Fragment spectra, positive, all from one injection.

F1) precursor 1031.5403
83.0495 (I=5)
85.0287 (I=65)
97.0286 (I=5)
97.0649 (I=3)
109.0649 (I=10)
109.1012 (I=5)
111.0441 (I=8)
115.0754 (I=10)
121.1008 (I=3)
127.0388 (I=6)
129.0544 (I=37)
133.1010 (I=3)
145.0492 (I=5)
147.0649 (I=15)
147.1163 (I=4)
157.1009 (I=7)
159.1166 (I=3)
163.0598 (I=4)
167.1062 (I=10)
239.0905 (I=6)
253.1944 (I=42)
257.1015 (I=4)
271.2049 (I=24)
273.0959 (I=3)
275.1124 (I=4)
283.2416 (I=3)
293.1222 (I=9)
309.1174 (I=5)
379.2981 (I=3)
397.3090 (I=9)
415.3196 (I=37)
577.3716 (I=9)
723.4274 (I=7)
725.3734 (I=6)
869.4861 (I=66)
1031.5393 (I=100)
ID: Protodioscin, C51H84O22, [M+H-H2O]+, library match (level 2). SMILES CC(CCC1(O)OC2CC3C4CC=C5CC(OC6OC(CO)C(OC7OC(C)C(O)C(O)C7O)C(O)C6OC6OC(C)C(O)C(O)C6O)CCC5(C)C4CCC3(C)C2C1C)COC1OC(CO)C(O)C(O)C1O A positional isomer or stereoisomer could give the same spectrum. Class: Lipids and lipid-like molecules / Steroids and steroid derivatives. Elutes at 8.5 min.
Assigned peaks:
- 83.0495 = C5H7O+
- 85.0287 = C4H5O2+
- 97.0286 = C5H5O2+
- 97.0649 = C6H9O+
- 109.0649 = C7H9O+
- 109.1012 = C8H13+
- 111.0441 = C6H7O2+
- 115.0754 = C6H11O2+
- 121.1008 = C9H13+
- 127.0388 = C6H7O3+
- 129.0544 = C6H9O3+
- 133.1010 = C10H13+
- 145.0492 = C6H9O4+
- 147.0649 = C6H11O4+
- 147.1163 = C11H15+
- 157.1009 = C12H13+
- 159.1166 = C12H15+
- 163.0598 = C6H11O5+
- 167.1062 = C10H15O2+
- 239.0905 = C12H15O5+
- 253.1944 = C19H25+
- 257.1015 = C12H17O6+
- 271.2049 = C19H27O+
- 273.0959 = C12H17O7+
- 275.1124 = C12H19O7+
- 283.2416 = C21H31+
- 293.1222 = C12H21O8+
- 309.1174 = C12H21O9+
- 397.3090 = C27H41O2+
- 415.3196 = C27H43O3+
- 869.4861 = C45H73O16+
- 1031.5393 = C51H83O21+ (precursor)

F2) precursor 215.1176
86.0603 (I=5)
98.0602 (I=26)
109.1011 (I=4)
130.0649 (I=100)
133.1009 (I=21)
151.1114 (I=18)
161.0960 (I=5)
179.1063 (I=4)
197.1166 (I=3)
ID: Not annotated. Elutes at 8.6 min.

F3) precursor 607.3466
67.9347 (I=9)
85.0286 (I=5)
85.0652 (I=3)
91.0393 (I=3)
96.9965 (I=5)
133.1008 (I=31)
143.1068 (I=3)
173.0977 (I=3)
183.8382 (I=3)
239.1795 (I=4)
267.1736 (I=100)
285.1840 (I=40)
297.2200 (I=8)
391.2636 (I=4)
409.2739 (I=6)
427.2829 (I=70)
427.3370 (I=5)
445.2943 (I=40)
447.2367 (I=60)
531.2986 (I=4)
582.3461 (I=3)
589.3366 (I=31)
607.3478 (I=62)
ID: Composition C33H51O10+; not identified further. Elutes at 8.7 min.
Assigned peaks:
- 85.0286 = C4H5O2+
- 133.1008 = C10H13+
- 267.1736 = C19H23O+
- 285.1840 = C19H25O2+
- 297.2200 = C21H29O+
- 409.2739 = C27H37O3+
- 427.2829 = C27H39O4+
- 445.2943 = C27H41O5+
- 447.2367 = C25H35O7+
- 589.3366 = C33H49O9+ (loss of H2O)
- 607.3478 = C33H51O10+ (precursor)

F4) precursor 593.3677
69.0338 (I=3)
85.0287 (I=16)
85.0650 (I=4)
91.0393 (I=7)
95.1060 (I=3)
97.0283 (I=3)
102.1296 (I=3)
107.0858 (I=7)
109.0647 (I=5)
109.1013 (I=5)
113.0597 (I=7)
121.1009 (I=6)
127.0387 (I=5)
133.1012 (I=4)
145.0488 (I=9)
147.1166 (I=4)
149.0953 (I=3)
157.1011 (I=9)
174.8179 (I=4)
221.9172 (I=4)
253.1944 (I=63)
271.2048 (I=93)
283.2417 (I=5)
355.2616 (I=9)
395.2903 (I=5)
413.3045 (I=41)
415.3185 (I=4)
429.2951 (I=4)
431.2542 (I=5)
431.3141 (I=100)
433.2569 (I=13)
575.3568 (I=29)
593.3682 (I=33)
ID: Composition C33H53O9+; not identified further. Likely class: Steroids and steroid derivatives. Elutes at 8.6 min.
Assigned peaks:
- 85.0287 = C4H5O2+
- 85.0650 = C5H9O+
- 91.0393 = C3H7O3+
- 107.0858 = C8H11+
- 109.0647 = C7H9O+
- 109.1013 = C8H13+
- 113.0597 = C6H9O2+
- 121.1009 = C9H13+
- 127.0387 = C6H7O3+
- 145.0488 = C6H9O4+
- 147.1166 = C11H15+
- 157.1011 = C12H13+
- 253.1944 = C19H25+
- 271.2048 = C19H27O+
- 283.2417 = C21H31+
- 413.3045 = C27H41O3+
- 431.3141 = C27H43O4+
- 433.2569 = C25H37O6+
- 575.3568 = C33H51O8+ (loss of H2O)
- 593.3682 = C33H53O9+ (precursor)

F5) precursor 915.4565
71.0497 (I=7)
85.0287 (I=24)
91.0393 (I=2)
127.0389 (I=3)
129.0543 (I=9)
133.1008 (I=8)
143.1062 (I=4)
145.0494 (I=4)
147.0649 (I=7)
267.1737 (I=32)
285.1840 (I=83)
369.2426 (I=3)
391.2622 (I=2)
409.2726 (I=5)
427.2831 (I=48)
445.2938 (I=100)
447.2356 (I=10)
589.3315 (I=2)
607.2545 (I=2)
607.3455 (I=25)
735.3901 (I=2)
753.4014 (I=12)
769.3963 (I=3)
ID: Likely formula C45H70O19 ([M+H]+, ion C45H71O19+). Likely class: Steroids and steroid derivatives. Elutes at 8.7 min.
Assigned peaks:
- 71.0497 = C4H7O+
- 85.0287 = C4H5O2+
- 129.0543 = C6H9O3+
- 133.1008 = C10H13+
- 147.0649 = C6H11O4+
- 267.1737 = C19H23O+
- 285.1840 = C19H25O2+
- 409.2726 = C27H37O3+
- 427.2831 = C27H39O4+
- 445.2938 = C27H41O5+
- 607.3455 = C33H51O10+

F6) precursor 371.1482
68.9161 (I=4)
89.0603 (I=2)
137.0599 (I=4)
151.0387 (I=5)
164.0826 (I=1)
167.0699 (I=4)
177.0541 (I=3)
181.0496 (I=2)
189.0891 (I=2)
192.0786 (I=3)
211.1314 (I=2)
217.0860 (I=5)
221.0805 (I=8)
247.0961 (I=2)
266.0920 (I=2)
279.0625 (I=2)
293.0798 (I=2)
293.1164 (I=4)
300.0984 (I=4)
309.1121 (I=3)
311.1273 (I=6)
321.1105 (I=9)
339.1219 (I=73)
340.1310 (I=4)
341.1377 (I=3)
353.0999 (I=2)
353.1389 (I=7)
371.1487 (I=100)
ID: Composition C21H23O6+; not identified further. Elutes at 8.5 min.
Assigned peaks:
- 137.0599 = C8H9O2+
- 151.0387 = C8H7O3+
- 167.0699 = C9H11O3+
- 177.0541 = C10H9O3+
- 217.0860 = C13H13O3+
- 221.0805 = C12H13O4+
- 293.1164 = C19H17O3+ (loss of C2H6O3)
- 309.1121 = C19H17O4+ (loss of C2H6O2)
- 311.1273 = C19H19O4+ (loss of C2H4O2)
- 339.1219 = C20H19O5+ (loss of CH4O)
- 353.1389 = C21H21O5+ (loss of H2O)
- 371.1487 = C21H23O6+ (precursor)

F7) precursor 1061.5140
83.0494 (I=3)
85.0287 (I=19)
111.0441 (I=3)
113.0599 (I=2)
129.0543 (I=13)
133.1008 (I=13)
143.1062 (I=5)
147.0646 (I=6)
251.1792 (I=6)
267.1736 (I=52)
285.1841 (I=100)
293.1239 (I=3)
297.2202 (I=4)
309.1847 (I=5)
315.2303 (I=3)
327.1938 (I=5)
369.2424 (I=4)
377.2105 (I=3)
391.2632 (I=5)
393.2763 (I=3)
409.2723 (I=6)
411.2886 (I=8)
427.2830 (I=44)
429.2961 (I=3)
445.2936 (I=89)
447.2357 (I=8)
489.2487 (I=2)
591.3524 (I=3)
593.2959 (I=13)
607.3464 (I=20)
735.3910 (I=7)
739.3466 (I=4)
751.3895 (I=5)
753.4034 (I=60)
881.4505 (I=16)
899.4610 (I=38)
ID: Composition C51H81O23+; not identified further. Likely class: Steroids and steroid derivatives. Elutes at 8.8 min.
Assigned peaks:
- 85.0287 = C4H5O2+
- 129.0543 = C6H9O3+
- 133.1008 = C10H13+
- 143.1062 = C8H15O2+
- 147.0646 = C6H11O4+
- 251.1792 = C19H23+
- 267.1736 = C19H23O+
- 285.1841 = C19H25O2+
- 309.1847 = C21H25O2+
- 391.2632 = C27H35O2+
- 409.2723 = C27H37O3+
- 411.2886 = C27H39O3+
- 427.2830 = C27H39O4+
- 445.2936 = C27H41O5+
- 593.2959 = C31H45O11+
- 607.3464 = C33H51O10+
- 751.3895 = C39H59O14+
- 753.4034 = C39H61O14+
- 881.4505 = C45H69O17+
- 899.4610 = C45H71O18+

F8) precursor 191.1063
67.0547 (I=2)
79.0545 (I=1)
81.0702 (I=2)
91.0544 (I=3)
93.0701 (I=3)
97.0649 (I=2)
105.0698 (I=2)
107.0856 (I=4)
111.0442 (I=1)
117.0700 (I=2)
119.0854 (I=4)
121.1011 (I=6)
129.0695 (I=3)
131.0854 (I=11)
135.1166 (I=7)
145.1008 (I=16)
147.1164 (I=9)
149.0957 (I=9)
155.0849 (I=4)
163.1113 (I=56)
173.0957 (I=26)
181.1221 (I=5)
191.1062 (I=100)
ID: Composition C12H15O2+; not identified further. Elutes at 8.4 min.
Assigned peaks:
- 91.0544 = C7H7+
- 93.0701 = C7H9+ (loss of C5H6O2)
- 107.0856 = C8H11+ (loss of C4H4O2)
- 119.0854 = C9H11+ (loss of C3H4O2)
- 121.1011 = C9H13+ (loss of C3H2O2)
- 129.0695 = C10H9+ (loss of C2H6O2)
- 131.0854 = C10H11+ (loss of C2H4O2)
- 135.1166 = C10H15+ (loss of C2O2)
- 145.1008 = C11H13+ (loss of CH2O2)
- 147.1164 = C11H15+ (loss of CO2)
- 149.0957 = C10H13O+ (loss of C2H2O)
- 155.0849 = C12H11+ (loss of 2 H2O)
- 163.1113 = C11H15O+ (loss of CO)
- 173.0957 = C12H13O+ (loss of H2O)
- 191.1062 = C12H15O2+ (precursor)

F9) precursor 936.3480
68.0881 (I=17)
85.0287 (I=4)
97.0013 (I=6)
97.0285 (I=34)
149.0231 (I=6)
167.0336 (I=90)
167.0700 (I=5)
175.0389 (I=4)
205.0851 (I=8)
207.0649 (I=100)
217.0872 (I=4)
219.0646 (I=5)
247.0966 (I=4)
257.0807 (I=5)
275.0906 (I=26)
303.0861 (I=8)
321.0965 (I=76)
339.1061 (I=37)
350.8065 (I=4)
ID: Likely formula C44H54O21 ([M+NH4]+, ion C44H58NO21+). Elutes at 8.7 min.
Chance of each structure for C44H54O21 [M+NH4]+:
- COc1cc(C=CC(=O)OCC2(O)COC(OCC3OC(Oc4c(OC)cc(C5OCC6C(c7cc(OC)c(O)c(OC)c7)OCC56)cc4OC)C(O)C(O)C3O)C2O)cc(OC)c1O 21%
- COc1cc(C=CC(=O)OCC2(O)COC(OC3C(Oc4c(OC)cc(C5OCC6C(c7cc(OC)c(O)c(OC)c7)OCC56)cc4OC)OC(CO)C(O)C3O)C2O)cc(OC)c1O (in silico) 5%
- other 74%
Assigned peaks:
- 97.0285 = C5H5O2+
- 149.0231 = C8H5O3+
- 167.0336 = C8H7O4+
- 167.0700 = C9H11O3+
- 175.0389 = C10H7O3+
- 205.0851 = C12H13O3+
- 207.0649 = C11H11O4+
- 219.0646 = C12H11O4+
- 247.0966 = C14H15O4+
- 257.0807 = C15H13O4+
- 275.0906 = C15H15O5+
- 303.0861 = C16H15O6+
- 321.0965 = C16H17O7+
- 339.1061 = C16H19O8+

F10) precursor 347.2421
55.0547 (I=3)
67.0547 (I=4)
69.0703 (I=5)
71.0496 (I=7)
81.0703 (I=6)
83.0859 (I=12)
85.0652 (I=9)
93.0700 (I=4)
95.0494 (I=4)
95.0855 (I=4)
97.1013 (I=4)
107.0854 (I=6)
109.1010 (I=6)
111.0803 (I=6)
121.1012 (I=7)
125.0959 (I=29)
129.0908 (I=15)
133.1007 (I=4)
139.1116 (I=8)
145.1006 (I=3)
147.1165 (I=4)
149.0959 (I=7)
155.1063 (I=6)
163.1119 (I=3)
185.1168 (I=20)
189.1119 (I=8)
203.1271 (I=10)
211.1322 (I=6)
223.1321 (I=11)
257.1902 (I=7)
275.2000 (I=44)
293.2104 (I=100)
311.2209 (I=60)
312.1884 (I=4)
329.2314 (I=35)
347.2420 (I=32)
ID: Likely formula C18H34O6 ([M+H]+, ion C18H35O6+). Elutes at 8.8 min.
Assigned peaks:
- 69.0703 = C5H9+
- 71.0496 = C4H7O+
- 81.0703 = C6H9+
- 83.0859 = C6H11+
- 85.0652 = C5H9O+
- 93.0700 = C7H9+
- 95.0855 = C7H11+
- 97.1013 = C7H13+
- 107.0854 = C8H11+
- 109.1010 = C8H13+
- 111.0803 = C7H11O+
- 121.1012 = C9H13+
- 125.0959 = C8H13O+
- 129.0908 = C7H13O2+
- 133.1007 = C10H13+
- 139.1116 = C9H15O+
- 147.1165 = C11H15+
- 149.0959 = C10H13O+
- 155.1063 = C9H15O2+
- 185.1168 = C10H17O3+
- 189.1119 = C9H17O4+
- 203.1271 = C10H19O4+
- 257.1902 = C18H25O+ (loss of H10O5)
- 275.2000 = C18H27O2+ (loss of H8O4)
- 293.2104 = C18H29O3+ (loss of 3 H2O)
- 311.2209 = C18H31O4+ (loss of 2 H2O)
- 329.2314 = C18H33O5+ (loss of H2O)
- 347.2420 = C18H35O6+ (precursor)

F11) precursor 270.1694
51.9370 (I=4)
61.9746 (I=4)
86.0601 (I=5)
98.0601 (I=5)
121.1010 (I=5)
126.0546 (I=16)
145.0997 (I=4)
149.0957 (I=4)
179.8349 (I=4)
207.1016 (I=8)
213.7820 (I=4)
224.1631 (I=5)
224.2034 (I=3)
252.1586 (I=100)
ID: Likely formula C14H23NO4 ([M+H]+, ion C14H24NO4+). Elutes at 8.4 min.
Chance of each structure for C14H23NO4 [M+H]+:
- O=C(O)CCCCCCCC(=O)CN1CCCC1=O (in silico) 14%
- other 86%
Assigned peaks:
- 86.0601 = C4H8NO+
- 98.0601 = C5H8NO+
- 121.1010 = C9H13+
- 126.0546 = C6H8NO2+
- 149.0957 = C10H13O+
- 207.1016 = C12H15O3+ (loss of C2H9NO)
- 252.1586 = C14H22NO3+ (loss of H2O)

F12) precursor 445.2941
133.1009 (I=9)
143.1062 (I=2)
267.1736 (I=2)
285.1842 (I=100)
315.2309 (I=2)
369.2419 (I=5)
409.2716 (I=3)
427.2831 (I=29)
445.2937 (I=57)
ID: Composition C27H41O5+; not identified further. Possibly formed in the source. Elutes at 8.7 min.
Assigned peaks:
- 133.1009 = C10H13+
- 285.1842 = C19H25O2+
- 369.2419 = C24H33O3+ (loss of C3H8O2)
- 427.2831 = C27H39O4+ (loss of H2O)
- 445.2937 = C27H41O5+ (precursor)

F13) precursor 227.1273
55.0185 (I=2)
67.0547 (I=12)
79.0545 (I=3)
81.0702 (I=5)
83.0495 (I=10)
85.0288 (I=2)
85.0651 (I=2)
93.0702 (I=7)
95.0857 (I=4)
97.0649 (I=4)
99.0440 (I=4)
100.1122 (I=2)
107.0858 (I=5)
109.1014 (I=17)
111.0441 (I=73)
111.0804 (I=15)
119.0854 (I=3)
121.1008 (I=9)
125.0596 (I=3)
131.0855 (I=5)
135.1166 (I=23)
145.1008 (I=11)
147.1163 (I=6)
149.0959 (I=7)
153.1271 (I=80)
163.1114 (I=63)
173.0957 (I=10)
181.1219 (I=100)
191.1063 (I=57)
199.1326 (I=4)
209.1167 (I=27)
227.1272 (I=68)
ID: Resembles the [M+H-H2O]+ spectrum of Sebacic acid (O=C(O)CCCCCCCCC(=O)O, m/z 185.1172); the precursor differs by +C2H2O. (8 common, 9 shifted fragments) Ion formula C12H19O4+. The link is tentative. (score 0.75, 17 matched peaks). Elutes at 8.4 min.
Assigned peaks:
- 67.0547 = C5H7+
- 79.0545 = C6H7+
- 81.0702 = C6H9+
- 83.0495 = C5H7O+
- 85.0651 = C5H9O+
- 93.0702 = C7H9+
- 95.0857 = C7H11+
- 97.0649 = C6H9O+
- 107.0858 = C8H11+
- 111.0804 = C7H11O+
- 119.0854 = C9H11+
- 121.1008 = C9H13+
- 125.0596 = C7H9O2+
- 131.0855 = C10H11+ (loss of C2H8O4)
- 149.0959 = C10H13O+ (loss of C2H6O3)
- 153.1271 = C10H17O+ (loss of C2H2O3)
- 163.1114 = C11H15O+ (loss of CH2O2 + H2O)
- 173.0957 = C12H13O+ (loss of 3 H2O)
- 181.1219 = C11H17O2+ (loss of CH2O2)
- 191.1063 = C12H15O2+ (loss of 2 H2O)
- 199.1326 = C11H19O3+ (loss of CO)
- 209.1167 = C12H17O3+ (loss of H2O)
- 227.1272 = C12H19O4+ (precursor)

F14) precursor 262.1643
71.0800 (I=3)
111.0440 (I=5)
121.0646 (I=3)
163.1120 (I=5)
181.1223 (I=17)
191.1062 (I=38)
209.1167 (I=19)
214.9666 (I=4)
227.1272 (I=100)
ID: Composition C12H24NO5+; not identified further. Elutes at 8.5 min.
Assigned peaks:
- 111.0440 = C6H7O2+
- 163.1120 = C11H15O+ (loss of CH9NO4)
- 181.1223 = C11H17O2+ (loss of CH7NO3)
- 191.1062 = C12H15O2+ (loss of H9NO3)
- 209.1167 = C12H17O3+ (loss of 2 H2O + NH3)
- 227.1272 = C12H19O4+ (loss of H2O + NH3)

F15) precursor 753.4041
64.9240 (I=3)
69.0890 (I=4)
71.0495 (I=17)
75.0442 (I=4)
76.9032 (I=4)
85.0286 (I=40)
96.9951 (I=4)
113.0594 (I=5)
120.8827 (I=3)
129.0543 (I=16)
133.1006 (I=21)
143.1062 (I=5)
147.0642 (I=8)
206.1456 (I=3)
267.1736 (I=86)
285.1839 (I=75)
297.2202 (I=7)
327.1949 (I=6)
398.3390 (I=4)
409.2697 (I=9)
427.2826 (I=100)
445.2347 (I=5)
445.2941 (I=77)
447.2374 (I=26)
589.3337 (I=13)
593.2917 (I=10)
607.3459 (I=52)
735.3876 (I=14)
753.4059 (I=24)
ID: Likely formula C39H60O14 ([M+H]+, ion C39H61O14+). Likely class: Steroids and steroid derivatives. Elutes at 8.7 min.
Assigned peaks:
- 71.0495 = C4H7O+
- 75.0442 = C3H7O2+
- 85.0286 = C4H5O2+
- 113.0594 = C6H9O2+
- 129.0543 = C6H9O3+
- 133.1006 = C10H13+
- 143.1062 = C8H15O2+
- 147.0642 = C6H11O4+
- 267.1736 = C19H23O+
- 285.1839 = C19H25O2+
- 297.2202 = C21H29O+
- 327.1949 = C21H27O3+
- 427.2826 = C27H39O4+
- 445.2941 = C27H41O5+
- 447.2374 = C25H35O7+
- 607.3459 = C33H51O10+
- 753.4059 = C39H61O14+ (precursor)

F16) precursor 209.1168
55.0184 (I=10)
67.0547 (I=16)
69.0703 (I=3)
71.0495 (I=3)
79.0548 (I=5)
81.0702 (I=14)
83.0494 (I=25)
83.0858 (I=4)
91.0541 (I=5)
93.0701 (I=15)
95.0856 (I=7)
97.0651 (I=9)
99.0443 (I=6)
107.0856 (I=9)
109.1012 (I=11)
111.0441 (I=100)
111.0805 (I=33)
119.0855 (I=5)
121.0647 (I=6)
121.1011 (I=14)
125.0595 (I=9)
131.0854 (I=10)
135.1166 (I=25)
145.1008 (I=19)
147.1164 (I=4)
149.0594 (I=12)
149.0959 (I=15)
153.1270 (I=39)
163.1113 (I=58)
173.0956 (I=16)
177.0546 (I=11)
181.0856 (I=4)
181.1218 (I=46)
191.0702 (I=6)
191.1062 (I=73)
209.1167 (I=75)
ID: Composition C12H17O3+; not identified further. Elutes at 8.4 min.
Assigned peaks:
- 55.0184 = C3H3O+
- 67.0547 = C5H7+
- 79.0548 = C6H7+
- 81.0702 = C6H9+
- 83.0494 = C5H7O+
- 83.0858 = C6H11+
- 91.0541 = C7H7+
- 93.0701 = C7H9+
- 95.0856 = C7H11+
- 97.0651 = C6H9O+
- 99.0443 = C5H7O2+
- 107.0856 = C8H11+
- 109.1012 = C8H13+
- 111.0441 = C6H7O2+ (loss of C6H10O)
- 111.0805 = C7H11O+ (loss of C5H6O2)
- 119.0855 = C9H11+ (loss of C3H6O3)
- 121.0647 = C8H9O+ (loss of C4H8O2)
- 121.1011 = C9H13+ (loss of C3H4O3)
- 125.0595 = C7H9O2+ (loss of C5H8O)
- 131.0854 = C10H11+ (loss of C2H6O3)
- 135.1166 = C10H15+ (loss of C2H2O3)
- 145.1008 = C11H13+ (loss of CH2O2 + H2O)
- 149.0594 = C9H9O2+ (loss of C3H8O)
- 149.0959 = C10H13O+ (loss of C2H4O2)
- 153.1270 = C10H17O+ (loss of C2O2)
- 163.1113 = C11H15O+ (loss of CH2O2)
- 173.0956 = C12H13O+ (loss of 2 H2O)
- 181.1218 = C11H17O2+ (loss of CO)
- 191.1062 = C12H15O2+ (loss of H2O)
- 209.1167 = C12H17O3+ (precursor)

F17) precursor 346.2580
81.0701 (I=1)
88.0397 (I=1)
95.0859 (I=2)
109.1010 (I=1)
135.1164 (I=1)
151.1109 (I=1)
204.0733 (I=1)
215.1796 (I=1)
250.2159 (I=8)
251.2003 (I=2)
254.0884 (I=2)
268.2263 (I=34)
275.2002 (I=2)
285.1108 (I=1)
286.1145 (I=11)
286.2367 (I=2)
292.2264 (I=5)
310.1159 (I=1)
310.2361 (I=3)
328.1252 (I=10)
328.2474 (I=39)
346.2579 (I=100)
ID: Likely formula C18H35NO5 ([M+H]+, ion C18H36NO5+). Elutes at 8.4 min.
Assigned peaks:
- 95.0859 = C7H11+
- 250.2159 = C16H28NO+ (loss of C2H8O4)
- 251.2003 = C16H27O2+ (loss of C2H9NO3)
- 268.2263 = C16H30NO2+ (loss of C2H6O3)
- 275.2002 = C18H27O2+ (loss of H9NO3)
- 286.2367 = C16H32NO3+ (loss of C2H4O2)
- 292.2264 = C18H30NO2+ (loss of 3 H2O)
- 328.2474 = C18H34NO4+ (loss of H2O)
- 346.2579 = C18H36NO5+ (precursor)

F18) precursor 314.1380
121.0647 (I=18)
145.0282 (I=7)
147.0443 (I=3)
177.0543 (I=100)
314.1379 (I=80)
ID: Composition C18H20NO4+; not identified further. Elutes at 8.6 min.
Assigned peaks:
- 121.0647 = C8H9O+
- 145.0282 = C9H5O2+
- 177.0543 = C10H9O3+
- 314.1379 = C18H20NO4+ (precursor)

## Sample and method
Source: Solanum argenteum
Acquired on: Q Exactive Plus
Preparation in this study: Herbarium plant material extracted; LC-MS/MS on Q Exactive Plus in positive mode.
Sample metadata: method: positive mode, Q Exactive Plus; material: herbarium plant specimen
Data set: RFA Herbarium Solanum samples 2018
MassIVE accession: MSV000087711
